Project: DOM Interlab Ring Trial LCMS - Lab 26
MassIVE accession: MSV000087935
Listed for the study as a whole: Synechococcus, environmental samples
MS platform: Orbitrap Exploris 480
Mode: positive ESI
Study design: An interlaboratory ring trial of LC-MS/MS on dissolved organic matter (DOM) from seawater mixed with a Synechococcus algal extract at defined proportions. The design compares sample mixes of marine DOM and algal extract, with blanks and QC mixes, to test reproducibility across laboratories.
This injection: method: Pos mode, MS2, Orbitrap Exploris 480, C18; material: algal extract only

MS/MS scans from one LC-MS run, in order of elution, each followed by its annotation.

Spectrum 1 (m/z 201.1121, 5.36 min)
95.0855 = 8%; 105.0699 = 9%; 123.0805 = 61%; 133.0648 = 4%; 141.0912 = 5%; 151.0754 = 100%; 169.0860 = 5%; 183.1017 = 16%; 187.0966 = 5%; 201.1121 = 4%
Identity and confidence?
Composition C10H17O4+; not identified further. Estimated probability 1.00.
Assigned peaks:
201.1121 precursor
187.0966 C9H15O4+ loss of CH2
183.1017 C10H15O3+ loss of H2O
169.0860 C9H13O3+ loss of CH4O
151.0754 C9H11O2+ loss of CH6O2
141.0912 C8H13O2+ loss of C2H4O2
123.0805 C8H11O+ loss of C2H6O3
105.0699 C8H9+ loss of C2H8O4
95.0855 C7H11+

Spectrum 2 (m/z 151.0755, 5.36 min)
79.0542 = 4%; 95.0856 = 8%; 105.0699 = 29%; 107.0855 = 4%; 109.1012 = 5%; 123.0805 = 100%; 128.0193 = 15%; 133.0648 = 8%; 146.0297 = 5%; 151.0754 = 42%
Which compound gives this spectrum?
Composition C9H11O2+; not identified further. Estimated probability 1.00. Possibly an in-source product of 1.
Assigned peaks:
151.0754 precursor
133.0648 C9H9O+ loss of H2O
123.0805 C8H11O+ loss of CO
105.0699 C8H9+ loss of CH2O2
95.0856 C7H11+ loss of C2O2

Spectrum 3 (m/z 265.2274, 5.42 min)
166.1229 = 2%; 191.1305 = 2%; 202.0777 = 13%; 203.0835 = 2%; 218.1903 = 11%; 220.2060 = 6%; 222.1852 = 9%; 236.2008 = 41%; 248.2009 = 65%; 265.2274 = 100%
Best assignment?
Composition C16H29N2O+; not identified further. Estimated probability 0.94.
Assigned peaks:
265.2274 precursor
248.2009 C16H26NO+ loss of NH3
236.2008 C15H26NO+ loss of CH3N
222.1852 C14H24NO+ loss of C2H5N
220.2060 C15H26N+ loss of CH3NO
218.1903 C15H24N+ loss of CH5NO

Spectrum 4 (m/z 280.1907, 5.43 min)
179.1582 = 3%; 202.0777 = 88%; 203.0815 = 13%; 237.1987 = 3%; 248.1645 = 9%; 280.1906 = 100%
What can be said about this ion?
No confident match or formula.

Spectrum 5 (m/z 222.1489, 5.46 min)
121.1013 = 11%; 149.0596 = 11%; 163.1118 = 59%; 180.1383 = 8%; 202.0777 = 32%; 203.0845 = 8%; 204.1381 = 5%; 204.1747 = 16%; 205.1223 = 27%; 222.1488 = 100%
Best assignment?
Composition C13H20NO2+; not identified further. Estimated probability 0.99.
Assigned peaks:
222.1488 precursor
205.1223 C13H17O2+ loss of NH3
204.1381 C13H18NO+ loss of H2O
180.1383 C11H18NO+ loss of C2H2O
163.1118 C11H15O+ loss of C2H5NO
149.0596 C9H9O2+ loss of C4H11N
121.1013 C9H13+

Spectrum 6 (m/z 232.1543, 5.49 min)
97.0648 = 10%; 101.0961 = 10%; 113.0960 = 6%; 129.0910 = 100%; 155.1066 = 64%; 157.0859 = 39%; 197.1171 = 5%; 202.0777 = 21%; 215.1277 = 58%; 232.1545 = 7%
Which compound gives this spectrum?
Composition C11H22NO4+; not identified further. Estimated probability 1.00.
Assigned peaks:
232.1545 precursor
215.1277 C11H19O4+ loss of NH3
197.1171 C11H17O3+ loss of H2O + NH3
157.0859 C8H13O3+ loss of C3H9NO
155.1066 C9H15O2+ loss of C2H7NO2
129.0910 C7H13O2+
113.0960 C7H13O+
101.0961 C6H13O+
97.0648 C6H9O+

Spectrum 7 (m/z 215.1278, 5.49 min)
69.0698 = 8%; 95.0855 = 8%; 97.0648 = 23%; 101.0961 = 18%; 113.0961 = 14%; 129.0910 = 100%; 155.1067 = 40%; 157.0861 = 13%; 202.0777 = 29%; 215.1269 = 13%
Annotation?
Composition C11H19O4+; not identified further. Estimated probability 0.99.
Assigned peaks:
215.1269 precursor
157.0861 C8H13O3+ loss of C3H6O
155.1067 C9H15O2+ loss of C2H4O2
129.0910 C7H13O2+ loss of C4H6O2
113.0961 C7H13O+
101.0961 C6H13O+
97.0648 C6H9O+
95.0855 C7H11+
69.0698 C5H9+

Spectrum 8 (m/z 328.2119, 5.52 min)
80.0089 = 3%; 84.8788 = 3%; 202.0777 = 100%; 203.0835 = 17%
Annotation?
No annotation.

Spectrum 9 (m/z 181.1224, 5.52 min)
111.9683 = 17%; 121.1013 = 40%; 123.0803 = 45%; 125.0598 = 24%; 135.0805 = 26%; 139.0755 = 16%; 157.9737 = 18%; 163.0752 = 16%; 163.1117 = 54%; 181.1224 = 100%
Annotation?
Composition C11H17O2+; not identified further. Estimated probability 1.00.
Assigned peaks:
181.1224 precursor
163.1117 C11H15O+ loss of H2O
139.0755 C8H11O2+ loss of C3H6
135.0805 C9H11O+ loss of C2H6O
125.0598 C7H9O2+ loss of C4H8
123.0803 C8H11O+ loss of C3H6O
121.1013 C9H13+ loss of C2H4O2

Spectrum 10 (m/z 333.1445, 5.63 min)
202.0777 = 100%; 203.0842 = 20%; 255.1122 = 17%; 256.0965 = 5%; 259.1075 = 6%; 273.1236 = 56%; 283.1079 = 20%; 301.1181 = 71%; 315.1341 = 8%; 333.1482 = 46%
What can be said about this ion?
Best ion formula, uncertain: C17H21N2O5+. Estimated probability 0.75.
Assigned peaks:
333.1482 precursor
315.1341 C17H19N2O4+ loss of H2O
301.1181 C16H17N2O4+ loss of CH4O
283.1079 C16H15N2O3+ loss of CH6O2
273.1236 C15H17N2O3+ loss of C2H4O2
259.1075 C14H15N2O3+ loss of C3H6O2
256.0965 C15H14NO3+ loss of C2H7NO2
255.1122 C15H15N2O2+ loss of C2H6O3

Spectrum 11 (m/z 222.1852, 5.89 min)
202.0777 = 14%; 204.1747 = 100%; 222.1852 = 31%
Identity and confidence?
C14H24NO+; most likely C14H23NO as [M+H]+. No structure assigned. Estimated probability 0.96.
Assigned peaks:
222.1852 precursor
204.1747 C14H22N+ loss of H2O

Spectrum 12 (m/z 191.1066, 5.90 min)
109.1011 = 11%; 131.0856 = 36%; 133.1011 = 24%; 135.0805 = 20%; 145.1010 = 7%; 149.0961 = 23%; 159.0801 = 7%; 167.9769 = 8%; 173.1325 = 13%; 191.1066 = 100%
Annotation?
Composition C12H15O2+; not identified further. Estimated probability 1.00.
Assigned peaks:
191.1066 precursor
159.0801 C11H11O+ loss of CH4O
149.0961 C10H13O+ loss of C2H2O
145.1010 C11H13+ loss of CH2O2
135.0805 C9H11O+ loss of C3H4O
133.1011 C10H13+ loss of C2H2O2
131.0856 C10H11+ loss of C2H4O2
109.1011 C8H13+ loss of C4H2O2

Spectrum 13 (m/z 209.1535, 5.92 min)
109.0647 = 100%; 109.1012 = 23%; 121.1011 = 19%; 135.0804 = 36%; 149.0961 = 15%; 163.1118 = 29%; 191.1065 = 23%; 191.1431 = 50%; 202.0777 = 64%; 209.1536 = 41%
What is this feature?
Composition C13H21O2+; not identified further. Estimated probability 1.00.
Assigned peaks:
209.1536 precursor
191.1431 C13H19O+ loss of H2O
163.1118 C11H15O+ loss of C2H6O
149.0961 C10H13O+ loss of C3H8O
135.0804 C9H11O+ loss of C4H10O
121.1011 C9H13+ loss of C4H8O2
109.1012 C8H13+
109.0647 C7H9O+

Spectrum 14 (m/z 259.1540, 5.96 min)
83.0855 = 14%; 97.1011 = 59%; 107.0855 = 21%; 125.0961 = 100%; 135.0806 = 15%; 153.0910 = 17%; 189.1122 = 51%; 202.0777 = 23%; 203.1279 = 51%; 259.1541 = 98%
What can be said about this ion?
Level 3: related to the [M+H]+ ion of Diethyl 2-methyl-3-oxosuccinate, CCOC(=O)C(=O)C(C)C(=O)OCC, with +C4H8 (+56.0626 Da). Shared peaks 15, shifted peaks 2. Ion C13H23O5+, neutral C13H22O5. The formula is firmer than the structure.
Assigned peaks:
259.1541 precursor
203.1279 C10H19O4+ loss of C3H4O
153.0910 C9H13O2+
135.0806 C9H11O+
125.0961 C8H13O+
107.0855 C8H11+
97.1011 C7H13+
83.0855 C6H11+

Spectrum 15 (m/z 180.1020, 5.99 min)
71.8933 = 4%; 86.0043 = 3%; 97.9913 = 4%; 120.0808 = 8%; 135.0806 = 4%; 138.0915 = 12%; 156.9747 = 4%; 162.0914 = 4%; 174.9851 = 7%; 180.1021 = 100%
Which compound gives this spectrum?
C10H14NO2+; most likely C10H13NO2 as [M+H]+. No structure assigned. Estimated probability 0.95.
Assigned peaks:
180.1021 precursor
162.0914 C10H12NO+ loss of H2O
138.0915 C8H12NO+ loss of C2H2O
135.0806 C9H11O+ loss of CH3NO
120.0808 C8H10N+ loss of C2H4O2

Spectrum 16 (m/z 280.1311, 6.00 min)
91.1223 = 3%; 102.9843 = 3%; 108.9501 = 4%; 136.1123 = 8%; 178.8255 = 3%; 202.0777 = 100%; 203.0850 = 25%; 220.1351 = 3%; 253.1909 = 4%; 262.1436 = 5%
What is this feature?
Not annotated.

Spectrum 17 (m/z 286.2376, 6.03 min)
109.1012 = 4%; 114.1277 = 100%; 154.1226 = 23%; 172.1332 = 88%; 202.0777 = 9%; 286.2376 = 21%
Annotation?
C16H32NO3+; most likely C16H31NO3 as [M+H]+. No structure assigned. Estimated probability 0.72.
Assigned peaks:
286.2376 precursor
172.1332 C9H18NO2+
154.1226 C9H16NO+
114.1277 C7H16N+

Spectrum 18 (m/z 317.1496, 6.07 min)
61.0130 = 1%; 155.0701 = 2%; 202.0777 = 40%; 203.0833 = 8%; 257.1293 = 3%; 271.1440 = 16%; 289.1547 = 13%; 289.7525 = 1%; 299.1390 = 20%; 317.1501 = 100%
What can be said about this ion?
C17H21N2O4+; most likely C17H20N2O4 as [M+H]+. No structure assigned. Estimated probability 0.71.
Assigned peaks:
317.1501 precursor
299.1390 C17H19N2O3+ loss of H2O
289.1547 C16H21N2O3+ loss of CO
271.1440 C16H19N2O2+ loss of CH2O2
257.1293 C15H17N2O2+ loss of C2H4O2
155.0701 C8H11O3+

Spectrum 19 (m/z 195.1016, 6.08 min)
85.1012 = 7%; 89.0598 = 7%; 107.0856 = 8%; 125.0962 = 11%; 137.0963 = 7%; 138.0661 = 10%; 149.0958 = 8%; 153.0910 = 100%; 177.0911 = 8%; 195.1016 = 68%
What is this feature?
Composition C11H15O3+; not identified further. Estimated probability 1.00.
Assigned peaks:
195.1016 precursor
177.0911 C11H13O2+ loss of H2O
153.0910 C9H13O2+ loss of C2H2O
149.0958 C10H13O+ loss of CH2O2
137.0963 C9H13O+ loss of C2H2O2
125.0962 C8H13O+ loss of C3H2O2
107.0856 C8H11+ loss of C3H4O3

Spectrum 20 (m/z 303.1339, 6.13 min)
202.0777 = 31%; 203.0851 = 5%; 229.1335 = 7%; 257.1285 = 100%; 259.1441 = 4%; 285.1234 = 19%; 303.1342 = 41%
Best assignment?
C16H19N2O4+; most likely C16H18N2O4 as [M+H]+. No structure assigned. Estimated probability 0.91.
Chance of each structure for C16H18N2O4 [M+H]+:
0.10 C=CC1=C(C)C(=CC2=C(C)C(CCC(=O)O)C(=O)N2)NC1=O
0.07 CCC1=C(C)C(=O)NC1=CC1=NC(=O)C(CCC(=O)O)=C1C (in silico)
0.83 something else
Assigned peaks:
303.1342 precursor
285.1234 C16H17N2O3+ loss of H2O
259.1441 C15H19N2O2+ loss of CO2
257.1285 C15H17N2O2+ loss of CH2O2
229.1335 C14H17N2O+ loss of C2H2O3

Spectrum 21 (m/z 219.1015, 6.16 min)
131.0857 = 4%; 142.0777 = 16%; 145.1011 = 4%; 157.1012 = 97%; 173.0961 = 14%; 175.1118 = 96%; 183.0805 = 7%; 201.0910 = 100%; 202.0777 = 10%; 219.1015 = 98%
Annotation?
Composition C13H15O3+; not identified further. Estimated probability 1.00.
Assigned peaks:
219.1015 precursor
201.0910 C13H13O2+ loss of H2O
183.0805 C13H11O+ loss of 2 H2O
175.1118 C12H15O+ loss of CO2
173.0961 C12H13O+ loss of CH2O2
157.1012 C12H13+ loss of CH2O3
142.0777 C11H10+•

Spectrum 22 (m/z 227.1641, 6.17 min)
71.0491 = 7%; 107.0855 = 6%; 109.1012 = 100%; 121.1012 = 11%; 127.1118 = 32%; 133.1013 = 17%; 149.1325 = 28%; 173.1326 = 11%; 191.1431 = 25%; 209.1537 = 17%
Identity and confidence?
C13H23O3+; most likely C13H22O3 as [M+H]+. No structure assigned. Estimated probability 0.92.
Assigned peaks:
209.1537 C13H21O2+ loss of H2O
191.1431 C13H19O+ loss of 2 H2O
173.1326 C13H17+ loss of 3 H2O
149.1325 C11H17+ loss of C2H6O3
133.1013 C10H13+ loss of C3H10O3
127.1118 C8H15O+
121.1012 C9H13+
109.1012 C8H13+
107.0855 C8H11+
71.0491 C4H7O+

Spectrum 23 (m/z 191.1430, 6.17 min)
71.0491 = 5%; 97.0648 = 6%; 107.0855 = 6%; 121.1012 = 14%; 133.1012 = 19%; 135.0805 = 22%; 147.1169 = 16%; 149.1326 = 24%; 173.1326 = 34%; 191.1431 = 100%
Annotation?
Composition C13H19O+; not identified further. Estimated probability 1.00.
Assigned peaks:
191.1431 precursor
173.1326 C13H17+ loss of H2O
149.1326 C11H17+ loss of C2H2O
147.1169 C11H15+ loss of C2H4O
135.0805 C9H11O+ loss of C4H8
133.1012 C10H13+ loss of C3H6O
121.1012 C9H13+ loss of C4H6O
107.0855 C8H11+ loss of C5H8O
97.0648 C6H9O+ loss of C7H10
71.0491 C4H7O+

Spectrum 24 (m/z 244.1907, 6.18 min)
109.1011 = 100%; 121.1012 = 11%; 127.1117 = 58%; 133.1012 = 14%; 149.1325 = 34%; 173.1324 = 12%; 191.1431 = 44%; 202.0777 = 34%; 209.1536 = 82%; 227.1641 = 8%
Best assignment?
Composition C13H26NO3+; not identified further. Estimated probability 1.00.
Assigned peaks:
227.1641 C13H23O3+ loss of NH3
209.1536 C13H21O2+ loss of H2O + NH3
191.1431 C13H19O+ loss of 2 H2O + NH3
173.1324 C13H17+ loss of H9NO3
149.1325 C11H17+ loss of C2H9NO3
133.1012 C10H13+
127.1117 C8H15O+
121.1012 C9H13+
109.1011 C8H13+

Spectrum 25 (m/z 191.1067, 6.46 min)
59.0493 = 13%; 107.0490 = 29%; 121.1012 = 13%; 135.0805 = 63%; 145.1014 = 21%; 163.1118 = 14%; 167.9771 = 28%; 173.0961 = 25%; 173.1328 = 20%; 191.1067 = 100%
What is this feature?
Composition C12H15O2+; not identified further. Estimated probability 1.00.
Chance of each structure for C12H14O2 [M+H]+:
0.06 [(E)-3-phenylprop-2-enyl] propanoate, CCC(=O)OCC=Cc1ccccc1
0.04 [4-[(E)-prop-1-enyl]phenyl] propanoate, CC=Cc1ccc(OC(=O)CC)cc1
0.90 something else
Assigned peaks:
191.1067 precursor
173.0961 C12H13O+ loss of H2O
163.1118 C11H15O+ loss of CO
145.1014 C11H13+ loss of CH2O2
135.0805 C9H11O+ loss of C3H4O
121.1012 C9H13+ loss of C3H2O2
107.0490 C7H7O+ loss of C5H8O
59.0493 C3H7O+

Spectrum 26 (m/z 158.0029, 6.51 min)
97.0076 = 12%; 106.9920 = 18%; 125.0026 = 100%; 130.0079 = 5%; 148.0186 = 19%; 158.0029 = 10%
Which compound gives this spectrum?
No confident match or formula.

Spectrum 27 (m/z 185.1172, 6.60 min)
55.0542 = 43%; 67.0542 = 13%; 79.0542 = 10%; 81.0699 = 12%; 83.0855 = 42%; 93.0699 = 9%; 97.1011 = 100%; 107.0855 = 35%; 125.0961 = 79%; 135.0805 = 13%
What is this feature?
Composition C10H17O3+; not identified further. Estimated probability 1.00.
Assigned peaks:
135.0805 C9H11O+ loss of CH6O2
125.0961 C8H13O+ loss of C2H4O2
107.0855 C8H11+ loss of C2H6O3
97.1011 C7H13+ loss of C3H4O3
93.0699 C7H9+ loss of C3H8O3
83.0855 C6H11+
81.0699 C6H9+
79.0542 C6H7+
67.0542 C5H7+
55.0542 C4H7+

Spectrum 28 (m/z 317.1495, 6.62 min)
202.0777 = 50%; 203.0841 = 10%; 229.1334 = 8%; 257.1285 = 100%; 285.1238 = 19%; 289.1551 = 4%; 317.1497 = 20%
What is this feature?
C17H21N2O4+; most likely C17H20N2O4 as [M+H]+. No structure assigned. Estimated probability 0.73.
Assigned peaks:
317.1497 precursor
285.1238 C16H17N2O3+ loss of CH4O
257.1285 C15H17N2O2+ loss of C2H4O2
229.1334 C14H17N2O+ loss of C3H4O3

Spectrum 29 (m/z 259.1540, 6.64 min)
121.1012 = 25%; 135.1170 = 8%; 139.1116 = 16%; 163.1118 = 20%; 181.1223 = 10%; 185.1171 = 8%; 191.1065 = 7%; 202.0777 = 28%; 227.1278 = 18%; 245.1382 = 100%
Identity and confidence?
C13H23O5+; most likely C13H22O5 as [M+H]+. No structure assigned. Estimated probability 0.95.
Assigned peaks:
245.1382 C12H21O5+ loss of CH2
227.1278 C12H19O4+ loss of CH4O
191.1065 C12H15O2+ loss of CH8O3
185.1171 C10H17O3+ loss of C3H6O2
181.1223 C11H17O2+ loss of C2H6O3
163.1118 C11H15O+ loss of C2H8O4
139.1116 C9H15O+
135.1170 C10H15+
121.1012 C9H13+

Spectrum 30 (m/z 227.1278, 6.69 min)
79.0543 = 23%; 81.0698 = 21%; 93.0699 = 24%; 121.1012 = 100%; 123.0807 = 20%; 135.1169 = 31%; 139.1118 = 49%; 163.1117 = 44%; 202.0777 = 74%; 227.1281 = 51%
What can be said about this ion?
Composition C12H19O4+; not identified further. Estimated probability 1.00. Possibly an in-source product of 29.
Assigned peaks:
227.1281 precursor
163.1117 C11H15O+ loss of CH2O2 + H2O
139.1118 C9H15O+ loss of C3H4O3
135.1169 C10H15+ loss of C2H4O4
123.0807 C8H11O+
121.1012 C9H13+
93.0699 C7H9+
81.0698 C6H9+
79.0543 C6H7+

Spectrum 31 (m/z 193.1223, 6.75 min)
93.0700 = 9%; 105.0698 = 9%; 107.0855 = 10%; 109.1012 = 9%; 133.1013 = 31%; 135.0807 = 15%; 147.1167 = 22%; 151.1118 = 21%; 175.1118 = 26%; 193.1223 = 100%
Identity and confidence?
Composition C12H17O2+; not identified further. Estimated probability 1.00.
Assigned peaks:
193.1223 precursor
175.1118 C12H15O+ loss of H2O
151.1118 C10H15O+ loss of C2H2O
147.1167 C11H15+ loss of CH2O2
135.0807 C9H11O+ loss of C3H6O
133.1013 C10H13+ loss of C2H4O2
109.1012 C8H13+ loss of C4H4O2
107.0855 C8H11+ loss of C4H6O2
105.0698 C8H9+ loss of C4H8O2
93.0700 C7H9+

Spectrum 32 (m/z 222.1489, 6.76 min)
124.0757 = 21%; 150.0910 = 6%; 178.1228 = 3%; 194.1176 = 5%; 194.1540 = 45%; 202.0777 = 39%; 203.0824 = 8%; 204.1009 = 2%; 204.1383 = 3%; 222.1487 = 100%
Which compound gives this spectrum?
Composition C13H20NO2+; not identified further. Estimated probability 0.98.
Assigned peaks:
222.1487 precursor
204.1383 C13H18NO+ loss of H2O
194.1540 C12H20NO+ loss of CO
194.1176 C11H16NO2+ loss of C2H4
178.1228 C11H16NO+ loss of C2H4O
150.0910 C9H12NO+ loss of C4H8O
124.0757 C7H10NO+ loss of C6H10O

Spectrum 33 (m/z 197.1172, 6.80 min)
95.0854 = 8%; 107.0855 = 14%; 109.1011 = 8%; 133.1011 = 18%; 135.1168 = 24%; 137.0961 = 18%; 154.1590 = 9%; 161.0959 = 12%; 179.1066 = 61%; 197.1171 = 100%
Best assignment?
Composition C11H17O3+; not identified further. Likely class: Benzofurans. Estimated probability 1.00.
Assigned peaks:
197.1171 precursor
179.1066 C11H15O2+ loss of H2O
161.0959 C11H13O+ loss of 2 H2O
137.0961 C9H13O+ loss of C2H4O2
135.1168 C10H15+ loss of CH2O3
133.1011 C10H13+ loss of CH2O2 + H2O
109.1011 C8H13+ loss of C3H4O3
107.0855 C8H11+ loss of C3H6O3
95.0854 C7H11+

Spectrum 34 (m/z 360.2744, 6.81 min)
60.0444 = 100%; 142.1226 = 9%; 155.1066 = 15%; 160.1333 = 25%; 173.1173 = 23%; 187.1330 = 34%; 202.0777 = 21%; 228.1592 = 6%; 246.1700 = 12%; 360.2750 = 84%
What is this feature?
C19H38NO5+; most likely C19H37NO5 as [M+H]+. No structure assigned. Estimated probability 0.85.
Assigned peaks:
360.2750 precursor
246.1700 C12H24NO4+
228.1592 C12H22NO3+
187.1330 C10H19O3+
173.1173 C9H17O3+
160.1333 C8H18NO2+
155.1066 C9H15O2+
142.1226 C8H16NO+
60.0444 C2H6NO+

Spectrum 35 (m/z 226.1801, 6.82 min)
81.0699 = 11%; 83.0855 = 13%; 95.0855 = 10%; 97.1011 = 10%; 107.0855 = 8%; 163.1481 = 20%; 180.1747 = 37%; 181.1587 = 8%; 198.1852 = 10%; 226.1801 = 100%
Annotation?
Composition C13H24NO2+; not identified further. Estimated probability 1.00.
Assigned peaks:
226.1801 precursor
198.1852 C12H24NO+ loss of CO
181.1587 C12H21O+ loss of CH3NO
180.1747 C12H22N+ loss of CH2O2
163.1481 C12H19+ loss of CH5NO2
107.0855 C8H11+
97.1011 C7H13+
95.0855 C7H11+
83.0855 C6H11+
81.0699 C6H9+

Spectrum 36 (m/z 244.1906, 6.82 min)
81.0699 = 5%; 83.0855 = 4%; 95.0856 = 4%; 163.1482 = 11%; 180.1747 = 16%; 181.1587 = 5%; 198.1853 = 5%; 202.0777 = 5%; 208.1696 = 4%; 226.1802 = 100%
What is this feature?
C13H26NO3+; most likely C13H25NO3 as [M+H]+. No structure assigned. Likely class: Fatty Acyls. Estimated probability 0.98.
Chance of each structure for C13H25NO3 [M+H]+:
0.21 13-amino-13-oxotridecanoic acid, NC(=O)CCCCCCCCCCCC(=O)O (in silico)
0.79 something else
Assigned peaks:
226.1802 C13H24NO2+ loss of H2O
208.1696 C13H22NO+ loss of 2 H2O
198.1853 C12H24NO+ loss of CH2O2
181.1587 C12H21O+ loss of CH5NO2
180.1747 C12H22N+ loss of CH2O2 + H2O
163.1482 C12H19+ loss of CH7NO3
83.0855 C6H11+
81.0699 C6H9+

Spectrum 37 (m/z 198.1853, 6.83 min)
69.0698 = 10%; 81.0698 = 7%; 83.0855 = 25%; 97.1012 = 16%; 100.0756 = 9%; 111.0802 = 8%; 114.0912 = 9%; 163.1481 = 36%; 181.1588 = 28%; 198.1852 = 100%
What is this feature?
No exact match. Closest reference: 12-Hydroxy lauric acid, O=C(O)CCCCCCCCCCCO ([M+H-H2O]+ 199.1693), shifted by -0.9840 (+HN -O). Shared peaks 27, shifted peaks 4. That gives C12H24NO+. Suggests O replaced by NH (such as acid to amide). The formula is firmer than the structure.
Assigned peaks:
198.1852 precursor
181.1588 C12H21O+ loss of NH3
163.1481 C12H19+ loss of H2O + NH3
114.0912 C6H12NO+ loss of C6H12
111.0802 C7H11O+ loss of C5H13N
100.0756 C5H10NO+ loss of C7H14
97.1012 C7H13+
83.0855 C6H11+
81.0698 C6H9+
69.0698 C5H9+

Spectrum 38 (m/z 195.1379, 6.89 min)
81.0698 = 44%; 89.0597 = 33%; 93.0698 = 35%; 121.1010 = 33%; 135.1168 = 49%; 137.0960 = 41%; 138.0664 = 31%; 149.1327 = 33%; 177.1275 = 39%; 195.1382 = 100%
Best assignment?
Composition C12H19O2+; not identified further. Estimated probability 1.00.
Assigned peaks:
195.1382 precursor
177.1275 C12H17O+ loss of H2O
149.1327 C11H17+ loss of CH2O2
137.0960 C9H13O+ loss of C3H6O
135.1168 C10H15+ loss of C2H4O2
121.1010 C9H13+ loss of C3H6O2
93.0698 C7H9+
81.0698 C6H9+
